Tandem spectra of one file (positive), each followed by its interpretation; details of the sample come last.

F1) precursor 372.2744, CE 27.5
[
294.243, 720 C18H32NO2+
189.112, 528 C9H17O4+
147.044, 679 C9H7O2+
125.096, 538 C8H13O+
121.101, 99 C9H13+
119.049, 330 C8H7O+
109.101, 151 C8H13+
107.086, 356 C8H11+
105.070, 160 C8H9+
99.080, 165 C6H11O+
97.101, 821 C7H13+
95.085, 247 C7H11+
93.070, 335 C7H9+
91.054, 317 C7H7+
83.085, 505 C6H11+
81.070, 563 C6H9+
79.054, 381 C6H7+
71.085, 170 C5H11+
69.070, 263 C5H9+
67.054, 476 C5H7+
62.060, 171 C2H8NO+
55.055, 1000 C4H7+
]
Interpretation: Ion formula C20H38NO5+; adduct and structure open. Estimated probability 0.98.

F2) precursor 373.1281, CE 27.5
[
271.095, 153 C16H15O4+
239.070, 95 C15H11O3+
219.065, 204 C12H11O4+
211.075, 169 C14H11O2+
201.054, 144 C12H9O3+
187.075, 158 C12H11O2+
187.039, 91 C11H7O3+
177.055, 131 C10H9O3+
175.075, 451 C11H11O2+
160.052, 339 C10H8O2+•
159.044, 144 C10H7O2+
151.039, 49 C8H7O3+
147.044, 404 C9H7O2+
144.057, 46
143.049, 43 C10H7O+
137.060, 1000 C8H9O2+
131.048, 55 C9H7O+
122.036, 118 C7H6O2+•
119.049, 184 C8H7O+
115.054, 165 C9H7+
103.055, 39
91.054, 155 C7H7+
]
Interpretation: Ion C20H21O7+, likely [M+H]+ of C20H20O7; structure open. Likely class: Lignan lactones. Estimated probability 0.94.
Ranked candidates for C20H20O7 [M+H]+: 33% COc1cc(C2OC(=O)C3C(c4ccc(O)c(OC)c4)OCC23)ccc1O | 16% COc1cc(C2OC(c3ccc(O)c(OC)c3)C3C(=O)OCC23)ccc1O | 5% COc1cc(C2c3cc(O)c(OC)cc3C(O)C3COC(=O)C23)ccc1O | 46% not listed

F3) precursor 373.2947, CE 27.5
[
355.284, 507 C21H39O4+
299.258, 127 C18H35O3+
263.236, 133
133.101, 158 C10H13+
123.117, 147 C9H15+
119.085, 183
109.101, 417 C8H13+
107.085, 160 C8H11+
105.070, 134 C8H9+
97.101, 213 C7H13+
95.085, 799 C7H11+
93.070, 227 C7H9+
91.054, 206 C7H7+
85.101, 149 C6H13+
83.085, 387 C6H11+
81.070, 1000 C6H9+
79.054, 249 C6H7+
71.085, 707 C5H11+
69.070, 567 C5H9+
67.054, 785 C5H7+
57.070, 795 C4H9+
55.055, 492 C4H7+
]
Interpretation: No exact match. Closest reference: MG 18:1 ([M+H-H2O]+ 339.2894), shifted by +34.0055 (+H2O2). Ion formula C21H41O5+. Suggests two hydroxyls across a double bond. The link is tentative.

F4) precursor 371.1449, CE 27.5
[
192.065, 151 C10H10NO3+
174.055, 126 C10H8NO2+
146.060, 1000 C9H8NO+
]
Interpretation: Ion C16H23N2O8+, likely [M+NH4]+ of C16H19NO8; structure open. Estimated probability 0.99.
Ranked candidates for C16H19NO8 [M+NH4]+: 4% O=C(O)Cc1cn(OC2OC(CO)C(O)C(O)C2O)c2ccccc12 | 4% 2-oxindole-3-acetyl-glucose, O=C(CC1C(=O)Nc2ccccc21)OC1OC(CO)C(O)C(O)C1O | 3% O=C(O)Cc1c[nH]c2ccc(OC3OC(CO)C(O)C(O)C3O)cc12 (in silico) | 89% not listed

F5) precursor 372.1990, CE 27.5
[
316.136, 128 C18H22NO2S+
208.079, 37
196.078, 31
177.127, 40 C12H17O+
88.076, 39
88.021, 1000 C3H6NS+
72.044, 508 C3H6NO+
]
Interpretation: Ion C22H30NO2S+, likely [M+H]+ of C22H29NO2S; structure open. Estimated probability 0.90.

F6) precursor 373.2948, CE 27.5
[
355.284, 406 C21H39O4+
263.237, 203
245.225, 176
133.101, 143 C10H13+
121.101, 144 C9H13+
119.085, 157
109.101, 421 C8H13+
107.085, 157 C8H11+
105.070, 146 C8H9+
97.101, 234 C7H13+
95.085, 908 C7H11+
93.070, 290 C7H9+
91.054, 176 C7H7+
85.101, 166 C6H13+
83.085, 360 C6H11+
81.070, 1000 C6H9+
79.054, 211 C6H7+
71.085, 555 C5H11+
69.070, 585 C5H9+
67.054, 935 C5H7+
57.070, 644 C4H9+
55.054, 463 C4H7+
]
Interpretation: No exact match. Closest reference: MG 18:1 ([M+H-H2O]+ 339.2894), shifted by +34.0055 (+H2O2). Ion formula C21H41O5+. Suggests two hydroxyls across a double bond. The link is tentative.

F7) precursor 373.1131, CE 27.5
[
197.081, 54 C10H13O4+
179.070, 128 C10H11O3+
141.018, 45 C6H5O4+
123.044, 34 C7H7O2+
105.033, 1000 C7H5O+
95.049, 64 C6H7O+
95.013, 40 C5H3O2+
85.028, 42 C4H5O2+
]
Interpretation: [M+H]+, C16H20O10, O=C(OCC(O)COC1OC(C(=O)O)C(O)C(O)C1O)c1ccccc1, 6-(3-benzoyloxy-2-hydroxypropoxy)-3,4,5-trihydroxyoxane-2-carboxylic acid [level 2] No standard was run, so an isomer is possible. Belongs to Organic oxygen compounds > Organooxygen compounds.

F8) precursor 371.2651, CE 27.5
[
371.264, 209 C18H35N4O4+ precursor
354.238, 204 C18H32N3O4+
337.211, 121
244.201, 77 C12H26N3O2+
227.175, 111 C12H23N2O2+
210.149, 562 C12H20NO2+
192.065, 117 C10H10NO3+
182.154, 607 C11H20NO+
174.055, 169 C10H8NO2+
160.105, 72
146.060, 1000 C9H8NO+
140.071, 67 C7H10NO2+
130.065, 111 C9H8N+
128.070, 210 C6H10NO2+
111.044, 221 C6H7O2+
100.112, 422 C6H14N+
100.075, 270 C5H10NO+
85.065, 88 C5H9O+
83.085, 123 C6H11+
58.073, 67
57.070, 224 C4H9+
55.054, 169 C4H7+
]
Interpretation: Ion C18H35N4O4+, likely [M+H]+ of C18H34N4O4; structure open. Estimated probability 0.82.
Ranked candidates for C18H34N4O4 [M+H]+: 50% N'-[6-[(6-amino-6-oxohexanoyl)amino]hexyl]hexanediamide, NC(=O)CCCCC(=O)NCCCCCCNC(=O)CCCCC(N)=O | 50% not listed

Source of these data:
Study organism: Zea mays
MS platform: Q Exactive
Dataset: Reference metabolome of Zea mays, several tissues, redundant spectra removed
